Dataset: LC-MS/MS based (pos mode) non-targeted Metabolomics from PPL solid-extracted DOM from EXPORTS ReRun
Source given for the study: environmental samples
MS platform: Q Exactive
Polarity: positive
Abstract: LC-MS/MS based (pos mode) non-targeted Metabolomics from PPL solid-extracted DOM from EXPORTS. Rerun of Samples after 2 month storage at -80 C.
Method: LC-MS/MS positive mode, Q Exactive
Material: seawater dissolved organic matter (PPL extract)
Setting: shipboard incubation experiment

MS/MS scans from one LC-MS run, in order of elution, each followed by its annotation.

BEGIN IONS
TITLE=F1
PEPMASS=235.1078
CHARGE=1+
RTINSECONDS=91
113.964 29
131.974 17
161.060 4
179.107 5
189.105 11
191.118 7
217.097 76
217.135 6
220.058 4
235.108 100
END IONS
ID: The ion is C12H15N2O3+. Confidence 0.95.
Peaks:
161.060: C10H9O2+ (C2H6N2O lost)
179.107: C11H15O2+ (CN2O lost)
191.118: C11H15N2O+ (CO2 lost)
217.097: C12H13N2O2+ (H2O lost)
235.108: C12H15N2O3+ precursor

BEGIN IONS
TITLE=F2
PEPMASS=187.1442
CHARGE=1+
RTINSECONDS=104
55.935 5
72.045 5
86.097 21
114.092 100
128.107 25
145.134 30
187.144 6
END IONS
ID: Likely formula C9H18N2O2 ([M+H]+, ion C9H19N2O2+). Likely class: Carboxylic acids and derivatives. Confidence 0.92.
Peaks:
72.045: C3H6NO+
86.097: C5H12N+
114.092: C6H12NO+ (C3H7NO lost)
128.107: C7H14NO+ (C2H5NO lost)
145.134: C7H17N2O+ (C2H2O lost)
187.144: C9H19N2O2+ precursor
Chance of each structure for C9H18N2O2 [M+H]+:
N-(4-acetamidobutyl)propanamide, CCC(=O)NCCCCNC(C)=O (in silico): 0.20
none of these: 0.80

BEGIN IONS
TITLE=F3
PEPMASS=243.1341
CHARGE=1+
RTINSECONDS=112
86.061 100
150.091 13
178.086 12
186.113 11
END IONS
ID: The ion is C11H19N2O4+. Likely class: Carboxylic acids and derivatives. Confidence 0.99.
Peaks:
86.061: C4H8NO+
150.091: C9H12NO+ (C2H7NO3 lost)
178.086: C10H12NO2+ (CH7NO2 lost)
186.113: C9H16NO3+ (C2H3NO lost)

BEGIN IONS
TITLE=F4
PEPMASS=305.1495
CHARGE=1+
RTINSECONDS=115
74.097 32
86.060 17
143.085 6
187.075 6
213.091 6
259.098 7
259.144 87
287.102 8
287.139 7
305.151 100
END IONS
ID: The ion is C16H21N2O4+. Confidence 0.95.
Peaks:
74.097: C4H12N+
86.060: C4H8NO+
143.085: C11H11+
213.091: C14H13O2+ (C2H8N2O2 lost)
259.144: C15H19N2O2+ (CH2O2 lost)
287.139: C16H19N2O3+ (H2O lost)
305.151: C16H21N2O4+ precursor

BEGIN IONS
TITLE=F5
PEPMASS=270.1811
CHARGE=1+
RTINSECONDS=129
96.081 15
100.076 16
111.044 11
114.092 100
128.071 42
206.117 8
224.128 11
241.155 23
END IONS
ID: The ion is C13H24N3O3+. Another ion of the same compound would help confirm this. Confidence 0.97.
Peaks:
96.081: C6H10N+
100.076: C5H10NO+
111.044: C6H7O2+
114.092: C6H12NO+
128.071: C6H10NO2+
206.117: C12H16NO2+ (CH8N2O lost)
224.128: C12H18NO3+ (CH6N2 lost)
241.155: C12H21N2O3+ (CH3N lost)

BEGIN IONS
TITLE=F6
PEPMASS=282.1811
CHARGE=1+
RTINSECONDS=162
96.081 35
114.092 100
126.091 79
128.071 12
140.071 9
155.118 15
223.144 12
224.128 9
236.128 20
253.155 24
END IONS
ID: Ion formula probably C14H24N3O3+. Confidence 0.80.
Peaks:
96.081: C6H10N+
114.092: C6H12NO+
126.091: C7H12NO+
128.071: C6H10NO2+
140.071: C7H10NO2+
155.118: C8H15N2O+
223.144: C12H19N2O2+ (C2H5NO lost)
224.128: C12H18NO3+ (C2H6N2 lost)
236.128: C13H18NO3+ (CH6N2 lost)
253.155: C13H21N2O3+ (CH3N lost)

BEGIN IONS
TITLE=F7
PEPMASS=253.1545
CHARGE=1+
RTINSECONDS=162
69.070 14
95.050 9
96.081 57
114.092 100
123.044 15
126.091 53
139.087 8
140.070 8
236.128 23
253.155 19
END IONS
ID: The ion is C13H21N2O3+. Confidence 0.99.
Peaks:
69.070: C5H9+
95.050: C6H7O+
96.081: C6H10N+
114.092: C6H12NO+
123.044: C7H7O2+
126.091: C7H12NO+
139.087: C7H11N2O+
140.070: C7H10NO2+
236.128: C13H18NO3+ (NH3 lost)
253.155: C13H21N2O3+ precursor

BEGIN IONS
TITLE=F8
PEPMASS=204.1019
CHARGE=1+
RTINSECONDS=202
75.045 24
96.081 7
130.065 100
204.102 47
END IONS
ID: The ion is C12H14NO2+. Confidence 0.99.
Peaks:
75.045: C3H7O2+
96.081: C6H10N+
130.065: C9H8N+ (C3H6O2 lost)
204.102: C12H14NO2+ precursor

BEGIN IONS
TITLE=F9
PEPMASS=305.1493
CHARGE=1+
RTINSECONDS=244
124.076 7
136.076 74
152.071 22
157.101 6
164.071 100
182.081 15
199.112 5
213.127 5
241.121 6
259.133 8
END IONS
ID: The ion is C16H21N2O4+. Likely class: Pyridines and derivatives. Confidence 1.00.
Peaks:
124.076: C7H10NO+
136.076: C8H10NO+
152.071: C8H10NO2+
157.101: C12H13+
164.071: C9H10NO2+
182.081: C9H12NO3+
199.112: C14H15O+

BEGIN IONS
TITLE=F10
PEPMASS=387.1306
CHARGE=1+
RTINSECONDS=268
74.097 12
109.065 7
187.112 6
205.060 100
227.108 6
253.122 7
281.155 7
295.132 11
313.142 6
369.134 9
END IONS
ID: The ion is C12H30NaO8P2+. Another ion of the same compound would help confirm this. Confidence 0.98.
Peaks:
109.065: C7H9O+
205.060: C6H15NaO4P+

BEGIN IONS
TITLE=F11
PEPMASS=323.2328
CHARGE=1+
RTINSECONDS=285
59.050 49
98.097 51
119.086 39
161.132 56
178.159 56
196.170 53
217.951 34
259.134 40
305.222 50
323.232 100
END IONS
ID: Ion formula probably C18H31N2O3+. Confidence 0.67.
Peaks:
59.050: C3H7O+
98.097: C6H12N+
119.086: C9H11+
161.132: C12H17+
178.159: C12H20N+
196.170: C12H22NO+
323.232: C18H31N2O3+ precursor

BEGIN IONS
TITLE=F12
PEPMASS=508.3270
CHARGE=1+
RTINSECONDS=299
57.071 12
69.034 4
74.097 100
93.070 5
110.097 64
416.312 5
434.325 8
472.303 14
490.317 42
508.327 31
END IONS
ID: The ion is best explained as C28H46NO7+.
Peaks:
57.071: C4H9+
69.034: C4H5O+
74.097: C4H12N+
93.070: C7H9+
110.097: C7H12N+
490.317: C28H44NO6+ (H2O lost)
508.327: C28H46NO7+ precursor

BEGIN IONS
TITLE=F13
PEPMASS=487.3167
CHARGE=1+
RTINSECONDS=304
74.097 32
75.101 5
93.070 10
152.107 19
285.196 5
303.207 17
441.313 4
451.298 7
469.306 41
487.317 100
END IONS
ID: The ion is C28H43N2O5+. Confidence 0.98.
Peaks:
74.097: C4H12N+
93.070: C7H9+
152.107: C9H14NO+
285.196: C18H25N2O+
303.207: C18H27N2O2+
441.313: C27H41N2O3+ (CH2O2 lost)
469.306: C28H41N2O4+ (H2O lost)
487.317: C28H43N2O5+ precursor

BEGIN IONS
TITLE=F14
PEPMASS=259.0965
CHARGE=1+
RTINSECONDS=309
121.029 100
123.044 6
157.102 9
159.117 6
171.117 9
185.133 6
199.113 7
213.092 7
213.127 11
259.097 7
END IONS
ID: The ion is C15H15O4+. Confidence 1.00.
Peaks:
121.029: C7H5O2+
123.044: C7H7O2+
157.102: C12H13+
159.117: C12H15+ (C3O4 lost)
171.117: C13H15+ (C2O4 lost)
213.092: C14H13O2+ (CH2O2 lost)
259.097: C15H15O4+ precursor

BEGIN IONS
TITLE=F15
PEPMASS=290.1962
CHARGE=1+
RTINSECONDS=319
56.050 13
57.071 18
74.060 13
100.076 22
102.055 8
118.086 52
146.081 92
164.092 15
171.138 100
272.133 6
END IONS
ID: Likely formula C14H27NO5 ([M+H]+, ion C14H28NO5+). Likely class: Carboxylic acids and derivatives. Confidence 0.99.
Peaks:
56.050: C3H6N+
57.071: C4H9+
74.060: C3H8NO+
100.076: C5H10NO+
102.055: C4H8NO2+
118.086: C5H12NO2+
146.081: C6H12NO3+
164.092: C6H14NO4+
171.138: C10H19O2+

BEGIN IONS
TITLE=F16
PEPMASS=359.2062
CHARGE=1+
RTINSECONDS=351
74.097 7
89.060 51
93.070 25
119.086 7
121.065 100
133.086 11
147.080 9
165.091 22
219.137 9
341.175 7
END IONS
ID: Likely formula C18H30O7 ([M+H]+, ion C18H31O7+). Confidence 0.94.
Peaks:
89.060: C4H9O2+
93.070: C7H9+
119.086: C9H11+
121.065: C8H9O+
133.086: C6H13O3+
147.080: C10H11O+
165.091: C10H13O2+
Chance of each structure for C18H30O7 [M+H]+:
OCCOCCOCCOCCOCCOCCOc1ccccc1: 0.44
none of these: 0.56

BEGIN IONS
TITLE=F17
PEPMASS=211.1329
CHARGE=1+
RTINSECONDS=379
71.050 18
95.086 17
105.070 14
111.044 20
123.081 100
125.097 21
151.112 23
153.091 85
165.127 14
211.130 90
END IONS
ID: Unknown.

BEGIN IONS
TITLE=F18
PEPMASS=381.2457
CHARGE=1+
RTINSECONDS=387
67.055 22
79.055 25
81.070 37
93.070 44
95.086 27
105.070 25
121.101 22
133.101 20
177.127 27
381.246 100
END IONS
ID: Precursor ion composition C22H37O3S+; no structure assigned.
Peaks:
67.055: C5H7+
79.055: C6H7+
81.070: C6H9+
93.070: C7H9+
95.086: C7H11+
105.070: C8H9+
121.101: C9H13+
133.101: C10H13+
177.127: C12H17O+
381.246: C22H37O3S+ precursor

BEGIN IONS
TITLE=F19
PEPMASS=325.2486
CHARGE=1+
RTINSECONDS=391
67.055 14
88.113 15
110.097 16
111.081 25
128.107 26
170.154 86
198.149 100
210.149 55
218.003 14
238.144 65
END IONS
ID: The ion is C18H33N2O3+. Confidence 0.96.
Peaks:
67.055: C5H7+
88.113: C5H14N+
110.097: C7H12N+
111.081: C7H11O+
128.107: C7H14NO+
170.154: C10H20NO+
198.149: C11H20NO2+
210.149: C12H20NO2+
238.144: C13H20NO3+ (C5H13N lost)

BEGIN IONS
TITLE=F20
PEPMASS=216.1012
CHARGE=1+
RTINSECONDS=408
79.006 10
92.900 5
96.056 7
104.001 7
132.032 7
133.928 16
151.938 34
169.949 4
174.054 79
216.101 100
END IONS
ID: The ion is C8H15ClN5+. Likely class: Triazines. Possibly formed in the source. Confidence 0.99.
Peaks:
96.056: C4H6N3+
132.032: C4H7ClN3+ (C4H8N2 lost)
174.054: C5H9ClN5+ (C3H6 lost)
216.101: C8H15ClN5+ precursor

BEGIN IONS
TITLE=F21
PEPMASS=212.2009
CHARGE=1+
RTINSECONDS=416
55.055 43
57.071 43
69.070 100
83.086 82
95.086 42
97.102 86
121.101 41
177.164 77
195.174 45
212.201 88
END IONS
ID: The ion is C13H26NO+. Confidence 1.00.
Peaks:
55.055: C4H7+
57.071: C4H9+
69.070: C5H9+
83.086: C6H11+
95.086: C7H11+
97.102: C7H13+
177.164: C13H21+ (H2O + NH3 lost)
195.174: C13H23O+ (NH3 lost)
212.201: C13H26NO+ precursor

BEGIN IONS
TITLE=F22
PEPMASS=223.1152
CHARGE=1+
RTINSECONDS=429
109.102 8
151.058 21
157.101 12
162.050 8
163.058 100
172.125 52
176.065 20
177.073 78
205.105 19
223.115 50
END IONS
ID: The ion is C13H19OS+. Likely class: Thiophenols. Confidence 1.00.
Peaks:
109.102: C8H13+
151.058: C9H11S+ (C4H8O lost)
157.101: C12H13+ (CH6OS lost)
163.058: C10H11S+ (C3H8O lost)
172.125: C13H16+•
176.065: C11H12S+•
177.073: C11H13S+ (C2H6O lost)
205.105: C13H17S+ (H2O lost)
223.115: C13H19OS+ precursor

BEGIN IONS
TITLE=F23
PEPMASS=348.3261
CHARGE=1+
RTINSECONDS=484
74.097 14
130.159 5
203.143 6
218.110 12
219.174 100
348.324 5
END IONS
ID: The ion is C23H42NO+. Likely class: Benzene and substituted derivatives. Confidence 1.00.
Peaks:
74.097: C4H12N+
130.159: C8H20N+
219.174: C15H23O+
348.324: C23H42NO+ precursor

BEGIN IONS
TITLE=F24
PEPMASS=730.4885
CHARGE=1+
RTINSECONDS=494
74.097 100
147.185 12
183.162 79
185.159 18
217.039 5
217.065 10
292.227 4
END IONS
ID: Not annotated.

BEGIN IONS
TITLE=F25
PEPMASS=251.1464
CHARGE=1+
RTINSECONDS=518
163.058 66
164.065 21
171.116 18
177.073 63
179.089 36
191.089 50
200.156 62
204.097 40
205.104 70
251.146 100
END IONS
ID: Ion formula probably C15H23OS+. Confidence 0.87.
Peaks:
163.058: C10H11S+ (C5H12O lost)
164.065: C10H12S+•
171.116: C13H15+ (C2H8OS lost)
177.073: C11H13S+ (C4H10O lost)
179.089: C11H15S+ (C4H8O lost)
191.089: C12H15S+ (C3H8O lost)
200.156: C15H20+•
204.097: C13H16S+•
205.104: C13H17S+ (C2H6O lost)
251.146: C15H23OS+ precursor

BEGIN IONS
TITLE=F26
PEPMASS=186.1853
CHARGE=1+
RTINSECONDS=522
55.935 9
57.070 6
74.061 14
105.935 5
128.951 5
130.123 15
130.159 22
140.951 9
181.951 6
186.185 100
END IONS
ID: Likely formula C11H23NO ([M+H]+, ion C11H24NO+). Confidence 1.00.
Peaks:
57.070: C4H9+
74.061: C3H8NO+
130.123: C7H16NO+ (C4H8 lost)
130.159: C8H20N+ (C3H4O lost)
186.185: C11H24NO+ precursor
Chance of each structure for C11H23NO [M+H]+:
N,N-dibutylpropanamide, CCCCN(CCCC)C(=O)CC: 0.36
none of these: 0.64

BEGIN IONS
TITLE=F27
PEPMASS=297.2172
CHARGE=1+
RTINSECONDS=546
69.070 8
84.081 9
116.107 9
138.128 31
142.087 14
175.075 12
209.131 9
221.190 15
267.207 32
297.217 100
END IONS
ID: The ion is C16H29N2O3+. Confidence 0.95.
Peaks:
69.070: C5H9+
84.081: C5H10N+
116.107: C6H14NO+
138.128: C9H16N+
142.087: C7H12NO2+
221.190: C15H25O+ (CH4N2O2 lost)
267.207: C15H27N2O2+ (CH2O lost)
297.217: C16H29N2O3+ precursor

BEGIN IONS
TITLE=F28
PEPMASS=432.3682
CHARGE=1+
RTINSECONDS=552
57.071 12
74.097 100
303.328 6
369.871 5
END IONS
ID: The ion is C24H50NO5+. Confidence 0.93.
Peaks:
57.071: C4H9+
74.097: C4H12N+

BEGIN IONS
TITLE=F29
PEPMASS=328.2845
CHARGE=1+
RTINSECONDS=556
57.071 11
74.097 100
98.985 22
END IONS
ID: The ion is C19H38NO3+. Confidence 0.99.
Peaks:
57.071: C4H9+
74.097: C4H12N+

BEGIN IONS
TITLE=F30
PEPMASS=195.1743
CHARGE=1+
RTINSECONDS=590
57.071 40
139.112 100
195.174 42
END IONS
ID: Likely formula C13H22O ([M+H]+, ion C13H23O+). Confidence 0.90.
Peaks:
57.071: C4H9+
139.112: C9H15O+ (C4H8 lost)
195.174: C13H23O+ precursor

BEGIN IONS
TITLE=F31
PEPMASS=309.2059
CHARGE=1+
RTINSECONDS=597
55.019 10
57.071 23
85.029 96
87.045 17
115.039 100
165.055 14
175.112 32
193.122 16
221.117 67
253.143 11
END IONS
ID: Likely formula C18H28O4 ([M+H]+, ion C18H29O4+). Confidence 0.84.
Peaks:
55.019: C3H3O+
57.071: C4H9+
85.029: C4H5O2+
87.045: C4H7O2+
115.039: C5H7O3+
165.055: C9H9O3+
175.112: C12H15O+
193.122: C12H17O2+
221.117: C13H17O3+ (C5H12O lost)
253.143: C14H21O4+ (C4H8 lost)

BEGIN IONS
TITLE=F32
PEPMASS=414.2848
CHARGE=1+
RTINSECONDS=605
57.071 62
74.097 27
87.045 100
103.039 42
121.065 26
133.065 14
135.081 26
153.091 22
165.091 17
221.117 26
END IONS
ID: The ion is C22H40NO6+. Confidence 0.99.
Peaks:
57.071: C4H9+
87.045: C4H7O2+
103.039: C4H7O3+
121.065: C8H9O+
133.065: C9H9O+
135.081: C9H11O+
153.091: C9H13O2+
165.091: C10H13O2+
221.117: C13H17O3+

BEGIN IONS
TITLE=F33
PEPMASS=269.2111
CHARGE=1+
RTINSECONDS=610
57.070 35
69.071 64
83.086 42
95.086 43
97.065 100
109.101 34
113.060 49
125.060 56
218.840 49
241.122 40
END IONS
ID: The ion is C16H29O3+. Confidence 1.00.
Peaks:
57.070: C4H9+
69.071: C5H9+
83.086: C6H11+
95.086: C7H11+
97.065: C6H9O+
109.101: C8H13+
113.060: C6H9O2+
125.060: C7H9O2+

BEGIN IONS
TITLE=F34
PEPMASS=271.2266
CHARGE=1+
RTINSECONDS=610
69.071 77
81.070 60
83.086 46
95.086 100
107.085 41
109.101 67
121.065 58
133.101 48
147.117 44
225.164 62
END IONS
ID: The ion is C16H31O3+. Confidence 0.93.
Peaks:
69.071: C5H9+
81.070: C6H9+
83.086: C6H11+
95.086: C7H11+
107.085: C8H11+
109.101: C8H13+
121.065: C8H9O+
133.101: C10H13+
147.117: C11H15+

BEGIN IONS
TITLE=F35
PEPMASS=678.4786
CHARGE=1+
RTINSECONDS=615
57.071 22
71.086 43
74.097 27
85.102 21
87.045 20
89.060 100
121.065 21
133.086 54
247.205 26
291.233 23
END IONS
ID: The ion is C35H68NO11+. Likely class: Phenol ethers. Confidence 0.99.
Peaks:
57.071: C4H9+
71.086: C5H11+
85.102: C6H13+
87.045: C4H7O2+
89.060: C4H9O2+
121.065: C8H9O+
133.086: C6H13O3+
291.233: C19H31O2+

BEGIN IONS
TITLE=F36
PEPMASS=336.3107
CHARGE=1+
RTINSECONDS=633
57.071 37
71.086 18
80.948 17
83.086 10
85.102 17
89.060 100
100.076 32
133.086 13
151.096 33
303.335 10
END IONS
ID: The ion is C18H42NO4+. Likely class: Organooxygen compounds. Confidence 1.00.
Peaks:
57.071: C4H9+
71.086: C5H11+
83.086: C6H11+
85.102: C6H13+
151.096: C6H15O4+

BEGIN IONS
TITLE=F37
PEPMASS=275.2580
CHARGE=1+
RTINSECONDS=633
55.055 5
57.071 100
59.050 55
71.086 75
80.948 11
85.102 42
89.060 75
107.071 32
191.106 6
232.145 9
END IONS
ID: Likely formula C16H34O3 ([M+H]+, ion C16H35O3+). Likely class: Organooxygen compounds. Confidence 0.96.
Peaks:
55.055: C4H7+
57.071: C4H9+
59.050: C3H7O+
71.086: C5H11+
85.102: C6H13+
107.071: C4H11O3+
Chance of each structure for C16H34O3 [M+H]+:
1-(1-decoxypropan-2-yloxy)propan-2-ol, CCCCCCCCCCOCC(C)OCC(C)O: 0.36
2-(2-dodecoxyethoxy)ethanol, CCCCCCCCCCCCOCCOCCO: 0.08
2-(2-decoxypropoxy)propan-1-ol, CCCCCCCCCCOC(C)COC(C)CO: 0.04
none of these: 0.52

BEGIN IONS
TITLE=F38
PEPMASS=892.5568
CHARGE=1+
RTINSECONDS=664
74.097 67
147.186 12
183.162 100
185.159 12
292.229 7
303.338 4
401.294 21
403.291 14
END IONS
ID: Unknown.

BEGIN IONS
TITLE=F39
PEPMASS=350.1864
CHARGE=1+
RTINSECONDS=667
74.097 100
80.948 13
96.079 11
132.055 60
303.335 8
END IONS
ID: No confident match or formula.

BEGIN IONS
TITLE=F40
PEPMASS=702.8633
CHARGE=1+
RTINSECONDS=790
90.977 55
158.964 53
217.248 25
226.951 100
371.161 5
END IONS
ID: No confident match or formula.

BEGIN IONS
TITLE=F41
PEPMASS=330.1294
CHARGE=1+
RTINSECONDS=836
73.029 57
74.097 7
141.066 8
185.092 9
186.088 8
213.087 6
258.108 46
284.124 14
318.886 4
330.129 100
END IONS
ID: Ion formula probably C13H20N3O7+. Confidence 0.85.
Peaks:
73.029: C3H5O2+
74.097: C4H12N+
141.066: C6H9N2O2+
185.092: C8H13N2O3+
186.088: C7H12N3O3+
213.087: C9H13N2O4+
258.108: C10H16N3O5+ (C3H4O2 lost)
284.124: C12H18N3O5+ (CH2O2 lost)
330.129: C13H20N3O7+ precursor
